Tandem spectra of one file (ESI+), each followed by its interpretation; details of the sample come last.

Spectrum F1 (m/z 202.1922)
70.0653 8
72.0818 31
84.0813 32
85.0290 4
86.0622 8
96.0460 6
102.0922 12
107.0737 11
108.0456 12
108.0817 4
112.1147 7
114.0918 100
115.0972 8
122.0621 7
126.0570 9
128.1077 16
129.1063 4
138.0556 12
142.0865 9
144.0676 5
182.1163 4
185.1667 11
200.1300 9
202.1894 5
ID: Likely formula C10H23N3O ([M+H]+, ion C10H24N3O+). Estimated probability 0.80. RT 0.2 min.
Structure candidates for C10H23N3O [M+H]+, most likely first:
  N-[4-(4-aminobutylamino)butyl]acetamide, CC(=O)NCCCCNCCCCN: 23%
  N-[3-(4-aminobutylamino)propyl]propanamide, CCC(=O)NCCCNCCCCN (in silico): 4%
  CCC(=O)NCCCCNCCCN (in silico): 4%
  not listed: 69%
Peak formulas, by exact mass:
  70.0653: C4H8N+ (C6H16N2O lost)
  72.0818: C4H10N+ (C6H14N2O lost)
  84.0813: C5H10N+ (C5H14N2O lost)
  96.0460: C5H6NO+ (C5H18N2 lost)
  102.0922: C5H12NO+ (C5H12N2 lost)
  107.0737: C7H9N+•
  108.0817: C7H10N+ (C3H14N2O lost)
  114.0918: C6H12NO+ (C4H12N2 lost)
  128.1077: C7H14NO+ (C3H10N2 lost)
  185.1667: C10H21N2O+ (NH3 lost)

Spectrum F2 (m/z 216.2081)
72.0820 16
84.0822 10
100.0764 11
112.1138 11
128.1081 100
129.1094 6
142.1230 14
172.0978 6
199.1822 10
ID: Likely formula C11H25N3O ([M+H]+, ion C11H26N3O+). Likely class: Carboximidic acids and derivatives. Estimated probability 0.94. RT 0.2 min.
Structure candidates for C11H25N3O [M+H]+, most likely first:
  CCCC(=O)NCCCNCCCCN (in silico): 11%
  N-[3-(4-aminobutylamino)propyl]-2-methylpropanamide, CC(C)C(=O)NCCCNCCCCN (in silico): 4%
  not listed: 85%
Peak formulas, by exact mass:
  72.0820: C4H10N+ (C7H16N2O lost)
  84.0822: C5H10N+ (C6H16N2O lost)
  100.0764: C5H10NO+ (C6H16N2 lost)
  128.1081: C7H14NO+ (C4H12N2 lost)
  142.1230: C8H16NO+ (C3H10N2 lost)
  199.1822: C11H23N2O+ (NH3 lost)

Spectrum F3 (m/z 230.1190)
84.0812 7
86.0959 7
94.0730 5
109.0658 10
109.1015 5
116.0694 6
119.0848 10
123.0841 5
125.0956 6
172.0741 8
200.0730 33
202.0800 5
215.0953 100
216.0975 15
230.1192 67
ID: Likely formula C14H15NO2 ([M+H]+, ion C14H16NO2+). Estimated probability 0.94. RT 0.8 min.
Peak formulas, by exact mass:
  84.0812: C5H10N+ (C9H6O2 lost)
  109.0658: C7H9O+ (C7H7NO lost)
  109.1015: C8H13+ (C6H3NO2 lost)
  200.0730: C12H10NO2+ (C2H6 lost)
  215.0953: C13H13NO2+•
  230.1192: C14H16NO2+ precursor

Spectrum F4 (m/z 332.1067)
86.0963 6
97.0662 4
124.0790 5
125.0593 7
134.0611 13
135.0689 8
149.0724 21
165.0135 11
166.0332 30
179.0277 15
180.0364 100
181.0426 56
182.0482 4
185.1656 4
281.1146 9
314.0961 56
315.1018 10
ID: Likely formula C16H17N3O3S ([M+H]+, ion C16H18N3O3S+). Estimated probability 0.97. RT 3.3 min.
Structure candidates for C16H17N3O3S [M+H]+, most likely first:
  COc1ccc2nc(SCc3[nH]cc(C)c(=O)c3CO)[nH]c2c1 (in silico): 16%
  COc1ccc2nc(S(=O)Cc3[nH]cc(C)c(=O)c3C)[nH]c2c1: 5%
  not listed: 79%
Peak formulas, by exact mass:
  86.0963: C5H12N+
  97.0662: C6H9O+
  134.0611: C8H8NO+ (C8H10N2O2S lost)
  149.0724: C8H9N2O+ (C8H9NO2S lost)
  165.0135: C7H5N2OS+ (C9H13NO2 lost)
  166.0332: C8H8NOS+ (C8H10N2O2 lost)
  179.0277: C8H7N2OS+ (C8H11NO2 lost)
  180.0364: C8H8N2OS+•
  314.0961: C16H16N3O2S+ (H2O lost)

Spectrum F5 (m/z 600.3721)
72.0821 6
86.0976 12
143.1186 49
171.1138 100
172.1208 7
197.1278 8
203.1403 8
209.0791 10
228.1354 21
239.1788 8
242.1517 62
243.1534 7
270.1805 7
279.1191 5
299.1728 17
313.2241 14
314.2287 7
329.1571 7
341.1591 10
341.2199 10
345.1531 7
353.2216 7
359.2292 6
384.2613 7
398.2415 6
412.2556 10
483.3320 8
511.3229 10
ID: Likely formula C27H49N7O8 ([M+H]+, ion C27H50N7O8+). Estimated probability 0.91. RT 3.9 min.
Peak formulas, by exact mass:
  72.0821: C4H10N+
  86.0976: C5H12N+
  143.1186: C7H15N2O+
  171.1138: C8H15N2O2+
  172.1208: C6H14N5O+
  203.1403: C9H19N2O3+
  228.1354: C10H18N3O3+
  242.1517: C11H20N3O3+
  270.1805: C8H24N5O5+
  313.2241: C15H29N4O3+
  345.1531: C12H21N6O6+
  398.2415: C18H32N5O5+
  483.3320: C23H43N6O5+ (C4H7NO3 lost)

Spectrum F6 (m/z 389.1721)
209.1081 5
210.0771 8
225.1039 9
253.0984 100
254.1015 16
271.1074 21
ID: Likely formula C20H24N2O6 ([M+H]+, ion C20H25N2O6+). Estimated probability 0.98. RT 4.2 min.
Structure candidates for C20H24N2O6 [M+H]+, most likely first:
  Nisoldipine, COC(=O)C1=C(C)NC(C)=C(C(=O)OCC(C)C)C1c1ccccc1[N+](=O)[O-]: 10%
  COC(=O)C1=C(C)N(C)C(C)=C(C(=O)OC(C)C)C1c1ccccc1[N+](=O)[O-]: 8%
  not listed: 82%
Peak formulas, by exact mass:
  209.1081: C14H13N2+ (C6H12O6 lost)
  210.0771: C10H12NO4+ (C10H13NO2 lost)
  225.1039: C14H13N2O+ (C6H12O5 lost)
  253.0984: C15H13N2O2+ (C5H12O4 lost)

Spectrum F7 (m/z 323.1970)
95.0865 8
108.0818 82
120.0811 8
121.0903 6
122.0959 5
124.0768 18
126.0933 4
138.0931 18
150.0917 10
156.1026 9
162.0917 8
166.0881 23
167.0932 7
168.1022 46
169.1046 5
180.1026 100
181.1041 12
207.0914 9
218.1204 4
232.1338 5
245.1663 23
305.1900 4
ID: Tentative composition C17H27N2O4+. Estimated probability 0.64. RT 4.2 min.
Peak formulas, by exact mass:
  95.0865: C7H11+
  108.0818: C7H10N+
  120.0811: C8H10N+
  124.0768: C7H10NO+ (C10H17NO3 lost)
  138.0931: C8H12NO+ (C9H15NO3 lost)
  150.0917: C9H12NO+ (C8H15NO3 lost)
  156.1026: C8H14NO2+ (C9H13NO2 lost)
  162.0917: C10H12NO+ (C7H15NO3 lost)
  166.0881: C9H12NO2+ (C8H15NO2 lost)
  168.1022: C9H14NO2+ (C8H13NO2 lost)
  180.1026: C10H14NO2+ (C7H13NO2 lost)
  232.1338: C14H18NO2+ (C3H9NO2 lost)
  245.1663: C15H21N2O+ (C2H6O3 lost)

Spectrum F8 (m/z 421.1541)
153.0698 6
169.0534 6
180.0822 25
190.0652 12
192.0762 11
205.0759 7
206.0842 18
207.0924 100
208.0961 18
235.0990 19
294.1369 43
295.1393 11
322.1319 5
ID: Formula C22H21ClN6O, ion [M+H]+. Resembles Losartan Carboxaldehyde (CCCCc1nc(Cl)c(C=O)n1Cc1ccc(-c2ccccc2-c2nn[nH]n2)cc1) but not peak for peak; possibly an isomer. RT 4.4 min.
Peak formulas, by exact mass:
  153.0698: C12H9+
  169.0534: C8H10ClN2+
  180.0822: C13H10N+
  190.0652: C14H8N+
  192.0762: C7H8N6O+•
  205.0759: C14H9N2+
  206.0842: C14H10N2+•
  207.0924: C14H11N2+
  235.0990: C14H11N4+ (C8H11ClN2O lost)

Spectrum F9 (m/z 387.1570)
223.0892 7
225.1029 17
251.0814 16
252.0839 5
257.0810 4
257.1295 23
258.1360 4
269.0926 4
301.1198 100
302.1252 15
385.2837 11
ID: No annotation. RT 4.5 min.

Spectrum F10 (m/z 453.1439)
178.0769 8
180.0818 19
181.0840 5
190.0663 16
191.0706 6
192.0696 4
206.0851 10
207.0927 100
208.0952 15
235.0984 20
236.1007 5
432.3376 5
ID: Likely formula C22H21ClN6O3 ([M+H]+, ion C22H22ClN6O3+). Estimated probability 0.93. RT 4.7 min.
Structure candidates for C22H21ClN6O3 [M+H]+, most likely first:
  CC(O)CCc1nc(Cl)c(C(=O)O)n1Cc1ccc(-c2ccccc2-c2nn[nH]n2)cc1 (in silico): 9%
  CCCC(O)c1nc(Cl)c(C(=O)O)n1Cc1ccc(-c2ccccc2-c2nn[nH]n2)cc1 (in silico): 3%
  not listed: 88%
Peak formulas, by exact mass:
  180.0818: C13H10N+
  190.0663: C14H8N+
  206.0851: C14H10N2+•
  207.0927: C14H11N2+

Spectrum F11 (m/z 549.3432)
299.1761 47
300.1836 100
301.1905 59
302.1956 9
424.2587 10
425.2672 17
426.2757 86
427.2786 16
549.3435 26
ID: Likely formula C32H44N4O4 ([M+H]+, ion C32H45N4O4+). Likely class: Tetrapyrroles and derivatives. Estimated probability 0.94. RT 5.2 min.
Peak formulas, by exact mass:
  299.1761: C18H23N2O2+
  300.1836: C18H24N2O2+•
  301.1905: C13H25N4O4+
  425.2672: C25H35N3O3+•
  426.2757: C25H36N3O3+ (C7H9NO lost)
  549.3435: C32H45N4O4+ precursor

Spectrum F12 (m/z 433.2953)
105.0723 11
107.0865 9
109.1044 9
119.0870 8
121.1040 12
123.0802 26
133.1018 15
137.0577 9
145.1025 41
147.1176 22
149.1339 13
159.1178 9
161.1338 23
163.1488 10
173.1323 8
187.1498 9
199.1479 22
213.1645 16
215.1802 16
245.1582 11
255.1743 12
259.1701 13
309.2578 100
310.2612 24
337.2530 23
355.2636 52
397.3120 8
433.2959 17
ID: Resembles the [M+H]+ spectrum of 12-Ketolithocholic acid (CC(CCC(=O)O)C1CCC2C3CCC4CC(O)CCC4(C)C3CC(=O)C12C, m/z 391.2843); the precursor differs by +C2H2O. Ion C26H41O5+, neutral C26H40O5. Treat the relationship as a lead only. RT 7.2 min.
Peak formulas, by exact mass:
  107.0865: C8H11+
  119.0870: C9H11+
  133.1018: C10H13+
  145.1025: C11H13+
  147.1176: C11H15+
  149.1339: C11H17+
  159.1178: C12H15+
  161.1338: C12H17+
  163.1488: C12H19+
  173.1323: C13H17+
  187.1498: C14H19+
  199.1479: C15H19+
  213.1645: C16H21+
  215.1802: C16H23+
  255.1743: C18H23O+ (C8H18O4 lost)
  259.1701: C17H23O2+ (C9H18O3 lost)
  309.2578: C23H33+ (C3H8O5 lost)
  337.2530: C24H33O+ (C2H8O4 lost)
  355.2636: C24H35O2+ (C2H6O3 lost)
  433.2959: C26H41O5+ precursor

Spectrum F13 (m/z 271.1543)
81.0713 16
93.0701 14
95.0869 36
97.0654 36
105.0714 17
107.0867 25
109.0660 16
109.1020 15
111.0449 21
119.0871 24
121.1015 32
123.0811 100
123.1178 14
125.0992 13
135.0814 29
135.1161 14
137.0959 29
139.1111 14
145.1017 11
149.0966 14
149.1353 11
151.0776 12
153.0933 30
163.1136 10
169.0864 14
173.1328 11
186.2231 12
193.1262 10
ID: Ion formula C14H23O5+; adduct and structure open. Estimated probability 0.97. RT 10.7 min.
Peak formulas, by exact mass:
  81.0713: C6H9+ (C8H14O5 lost)
  93.0701: C7H9+ (C7H14O5 lost)
  95.0869: C7H11+ (C7H12O5 lost)
  97.0654: C6H9O+ (C8H14O4 lost)
  105.0714: C8H9+ (C6H14O5 lost)
  107.0867: C8H11+ (C6H12O5 lost)
  109.0660: C7H9O+ (C7H14O4 lost)
  109.1020: C8H13+ (C6H10O5 lost)
  111.0449: C6H7O2+ (C8H16O3 lost)
  119.0871: C9H11+ (C5H12O5 lost)
  121.1015: C9H13+ (C5H10O5 lost)
  123.1178: C9H15+ (C5H8O5 lost)
  135.0814: C9H11O+ (C5H12O4 lost)
  137.0959: C9H13O+ (C5H10O4 lost)
  145.1017: C11H13+ (C3H10O5 lost)
  149.0966: C10H13O+ (C4H10O4 lost)
  163.1136: C11H15O+ (C3H8O4 lost)
  169.0864: C9H13O3+ (C5H10O2 lost)
  173.1328: C13H17+ (CH6O5 lost)

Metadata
Organism listed for the study: Homo sapiens
Instrument: maXis
Run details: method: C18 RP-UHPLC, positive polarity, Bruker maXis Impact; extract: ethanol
Data set: CIAO C18-LC-MS/MS Positive Polarity
